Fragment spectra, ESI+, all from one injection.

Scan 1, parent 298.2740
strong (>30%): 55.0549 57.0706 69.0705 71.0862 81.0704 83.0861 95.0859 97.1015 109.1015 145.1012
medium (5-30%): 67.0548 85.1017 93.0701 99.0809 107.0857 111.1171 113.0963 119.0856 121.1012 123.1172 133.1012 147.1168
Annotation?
Composition C18H36NO2+; not identified further. Elutes at 416 s.
Peak formulas, by exact mass: 147.1168: C11H15+ (loss of C7H21NO2); 145.1012: C11H13+ (loss of C7H23NO2); 133.1012: C10H13+ (loss of C8H23NO2); 123.1172: C9H15+ (loss of C9H21NO2); 121.1012: C9H13+ (loss of C9H23NO2); 119.0856: C9H11+ (loss of C9H25NO2); 113.0963: C7H13O+ (loss of C11H23NO); 111.1171: C8H15+ (loss of C10H21NO2); 109.1015: C8H13+ (loss of C10H23NO2); 107.0857: C8H11+ (loss of C10H25NO2); 99.0809: C6H11O+ (loss of C12H25NO); 97.1015: C7H13+; 95.0859: C7H11+; 93.0701: C7H9+; 85.1017: C6H13+; 83.0861: C6H11+; 81.0704: C6H9+; 71.0862: C5H11+; 69.0705: C5H9+; 67.0548: C5H7+; 57.0706: C4H9+; 55.0549: C4H7+

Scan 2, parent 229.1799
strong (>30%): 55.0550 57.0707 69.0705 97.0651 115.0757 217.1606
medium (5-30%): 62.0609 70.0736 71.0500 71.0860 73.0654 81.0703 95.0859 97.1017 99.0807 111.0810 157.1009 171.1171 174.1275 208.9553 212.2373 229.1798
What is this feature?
Composition C13H25O3+; not identified further. Elutes at 418 s.
Peak formulas, by exact mass: 229.1798: C13H25O3+ precursor; 115.0757: C6H11O2+ (loss of C7H14O); 111.0810: C7H11O+ (loss of C6H14O2); 99.0807: C6H11O+ (loss of C7H14O2); 97.1017: C7H13+ (loss of C6H12O3); 97.0651: C6H9O+ (loss of C7H16O2); 95.0859: C7H11+ (loss of C6H14O3); 81.0703: C6H9+ (loss of C7H16O3); 73.0654: C4H9O+ (loss of C9H16O2); 71.0860: C5H11+ (loss of C8H14O3); 71.0500: C4H7O+ (loss of C9H18O2); 69.0705: C5H9+ (loss of C8H16O3); 57.0707: C4H9+ (loss of C9H16O3); 55.0550: C4H7+ (loss of C9H18O3)

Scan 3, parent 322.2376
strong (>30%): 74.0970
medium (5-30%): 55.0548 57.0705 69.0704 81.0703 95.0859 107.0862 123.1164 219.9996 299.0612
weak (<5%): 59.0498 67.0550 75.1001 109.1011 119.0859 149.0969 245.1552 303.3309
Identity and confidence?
Composition C19H32NO3+; not identified further. Elutes at 419 s.
Peak formulas, by exact mass: 245.1552: C16H21O2+ (loss of C3H11NO); 123.1164: C9H15+ (loss of C10H17NO3); 119.0859: C9H11+; 109.1011: C8H13+; 107.0862: C8H11+; 95.0859: C7H11+; 81.0703: C6H9+; 74.0970: C4H12N+; 69.0704: C5H9+; 59.0498: C3H7O+; 57.0705: C4H9+; 55.0548: C4H7+

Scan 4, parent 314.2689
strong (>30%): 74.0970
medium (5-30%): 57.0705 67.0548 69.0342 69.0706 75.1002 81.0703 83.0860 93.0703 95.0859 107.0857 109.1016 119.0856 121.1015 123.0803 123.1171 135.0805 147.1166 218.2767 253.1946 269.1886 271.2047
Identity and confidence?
Composition C18H36NO3+; not identified further. Elutes at 420 s.
Peak formulas, by exact mass: 147.1166: C11H15+ (loss of C7H21NO3); 135.0805: C9H11O+ (loss of C9H25NO2); 123.1171: C9H15+ (loss of C9H21NO3); 123.0803: C8H11O+ (loss of C10H25NO2); 121.1015: C9H13+ (loss of C9H23NO3); 119.0856: C9H11+ (loss of C9H25NO3); 109.1016: C8H13+; 107.0857: C8H11+; 95.0859: C7H11+; 93.0703: C7H9+; 83.0860: C6H11+; 81.0703: C6H9+; 69.0706: C5H9+; 69.0342: C4H5O+; 67.0548: C5H7+; 57.0705: C4H9+

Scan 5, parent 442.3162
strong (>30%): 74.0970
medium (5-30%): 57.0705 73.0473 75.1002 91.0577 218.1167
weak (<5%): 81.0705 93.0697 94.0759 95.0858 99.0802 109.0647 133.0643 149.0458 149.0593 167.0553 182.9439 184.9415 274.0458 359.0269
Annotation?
Composition C24H44NO6+; not identified further. This ion alone may not settle the call. Elutes at 420 s.
Peak formulas, by exact mass: 74.0970: C4H12N+; 57.0705: C4H9+

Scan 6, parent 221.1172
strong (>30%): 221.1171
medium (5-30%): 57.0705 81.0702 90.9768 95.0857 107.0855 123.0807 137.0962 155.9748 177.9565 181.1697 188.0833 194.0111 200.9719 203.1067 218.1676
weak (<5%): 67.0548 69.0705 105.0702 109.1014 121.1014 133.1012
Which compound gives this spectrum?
Composition C13H17O3+; not identified further. Elutes at 421 s.
Peak formulas, by exact mass: 221.1171: C13H17O3+ precursor; 203.1067: C13H15O2+ (loss of H2O); 188.0833: C12H12O2+•; 137.0962: C9H13O+ (loss of C4H4O2); 133.1012: C10H13+ (loss of C3H4O3); 123.0807: C8H11O+ (loss of C5H6O2); 121.1014: C9H13+ (loss of C4H4O3); 109.1014: C8H13+ (loss of C5H4O3); 107.0855: C8H11+ (loss of C5H6O3); 105.0702: C8H9+ (loss of C5H8O3); 95.0857: C7H11+ (loss of C6H6O3); 81.0702: C6H9+ (loss of C7H8O3); 69.0705: C5H9+ (loss of C8H8O3); 67.0548: C5H7+ (loss of C8H10O3); 57.0705: C4H9+ (loss of C9H8O3)

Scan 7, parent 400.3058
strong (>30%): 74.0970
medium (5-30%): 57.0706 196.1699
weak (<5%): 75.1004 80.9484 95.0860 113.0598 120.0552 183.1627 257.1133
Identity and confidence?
Composition C22H42NO5+; not identified further. Elutes at 424 s.
Peak formulas, by exact mass: 196.1699: C12H22NO+; 74.0970: C4H12N+; 57.0706: C4H9+

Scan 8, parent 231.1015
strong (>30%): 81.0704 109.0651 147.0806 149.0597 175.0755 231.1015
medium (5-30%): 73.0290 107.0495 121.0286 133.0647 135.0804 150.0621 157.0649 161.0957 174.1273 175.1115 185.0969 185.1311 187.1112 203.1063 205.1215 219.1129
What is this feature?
Composition C14H15O3+; not identified further. Elutes at 427 s.
Peak formulas, by exact mass: 231.1015: C14H15O3+ precursor; 185.0969: C13H13O+ (loss of CH2O2); 175.1115: C12H15O+ (loss of C2O2); 175.0755: C11H11O2+ (loss of C3H4O); 161.0957: C11H13O+ (loss of C3H2O2); 157.0649: C11H9O+ (loss of C3H6O2); 149.0597: C9H9O2+ (loss of C5H6O); 147.0806: C10H11O+ (loss of C4H4O2); 135.0804: C9H11O+ (loss of C5H4O2); 133.0647: C9H9O+ (loss of C5H6O2); 121.0286: C7H5O2+ (loss of C7H10O); 109.0651: C7H9O+ (loss of C7H6O2); 107.0495: C7H7O+ (loss of C7H8O2); 81.0704: C6H9+ (loss of C8H6O3); 73.0290: C3H5O2+ (loss of C11H10O)

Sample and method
Source given for the study: environmental samples
MS platform: Q Exactive HF
Preparation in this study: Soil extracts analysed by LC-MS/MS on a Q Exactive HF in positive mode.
This injection: setting: forest; method: positive mode LC-MS/MS, Q Exactive HF; material: forest soil
Study: Tuebingen Forest Soil Meta-Metabolome
Accession: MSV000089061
